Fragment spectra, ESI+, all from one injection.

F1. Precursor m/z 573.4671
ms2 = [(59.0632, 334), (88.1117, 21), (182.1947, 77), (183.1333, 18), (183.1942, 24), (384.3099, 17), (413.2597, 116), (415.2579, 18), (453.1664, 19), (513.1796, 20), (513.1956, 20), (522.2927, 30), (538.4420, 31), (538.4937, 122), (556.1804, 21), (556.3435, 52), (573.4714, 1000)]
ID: Not annotated. Retention 11.9 min.

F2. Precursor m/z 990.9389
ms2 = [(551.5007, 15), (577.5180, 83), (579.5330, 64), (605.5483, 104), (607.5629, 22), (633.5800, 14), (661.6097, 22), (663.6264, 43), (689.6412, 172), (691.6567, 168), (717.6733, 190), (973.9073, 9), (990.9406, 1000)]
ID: [M+NH4]+ of TG 60:1, C63H120O6 (rule-based lipid annotation). Sum composition; the individual chains are not resolved. Retention 11.9 min.
Fragment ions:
  577.5180: C37H69O4+
  579.5330: C37H71O4+
  605.5483: C39H73O4+
  633.5800: C41H77O4+
  663.6264: C43H83O4+
  689.6412: C45H85O4+
  691.6567: C45H87O4+
  717.6733: C47H89O4+
  990.9406: C63H124NO6+ (precursor)

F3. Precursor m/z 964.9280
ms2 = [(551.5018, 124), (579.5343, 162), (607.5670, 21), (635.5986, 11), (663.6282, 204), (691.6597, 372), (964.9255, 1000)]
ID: Lipid: TG 58:0 (C61H118O6, [M+NH4]+). Retention 11.9 min.
Fragment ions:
  551.5018: C35H67O4+
  579.5343: C37H71O4+
  607.5670: C39H75O4+
  663.6282: C43H83O4+
  691.6597: C45H87O4+
  964.9255: C61H122NO6+ (precursor)

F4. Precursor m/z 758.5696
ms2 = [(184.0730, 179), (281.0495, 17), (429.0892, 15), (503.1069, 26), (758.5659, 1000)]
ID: phosphatidylcholine; PC 34:2; C42H80NO8P; [M+H]+. Sum composition; the individual chains are not resolved. Retention 15.4 min.
Fragment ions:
  184.0730: C5H15NO4P+
  758.5659: C42H81NO8P+ (precursor)

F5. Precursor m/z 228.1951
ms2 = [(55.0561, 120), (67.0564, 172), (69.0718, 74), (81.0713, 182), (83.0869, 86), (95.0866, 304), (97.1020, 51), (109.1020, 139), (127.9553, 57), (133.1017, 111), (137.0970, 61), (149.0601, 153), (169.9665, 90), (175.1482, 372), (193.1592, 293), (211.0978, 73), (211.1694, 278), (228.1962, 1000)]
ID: The ion is C13H26NO2+. (p = 1.00). Retention 18.0 min.
Fragment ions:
  95.0866: C7H11+ (C6H15NO2 lost)
  97.1020: C7H13+ (C6H13NO2 lost)
  109.1020: C8H13+ (C5H13NO2 lost)
  133.1017: C10H13+ (C3H13NO2 lost)
  175.1482: C13H19+ (2 H2O + NH3 lost)
  193.1592: C13H21O+ (H2O + NH3 lost)
  211.1694: C13H23O2+ (NH3 lost)
  228.1962: C13H26NO2+ (precursor)

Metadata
Source: Rattus norvegicus
Study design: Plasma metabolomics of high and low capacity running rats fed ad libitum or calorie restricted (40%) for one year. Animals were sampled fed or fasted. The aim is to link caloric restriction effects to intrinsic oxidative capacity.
Material: plasma
Treatment: caloric restriction 40%
Time: 52 weeks of diet
Genotype: high capacity runner
Method: reversed phase LC-QTOF
Feeding state: Fast
Title: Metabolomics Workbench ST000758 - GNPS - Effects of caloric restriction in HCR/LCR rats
Tags: Metabolomics Workbench, ST000758, MS analysis
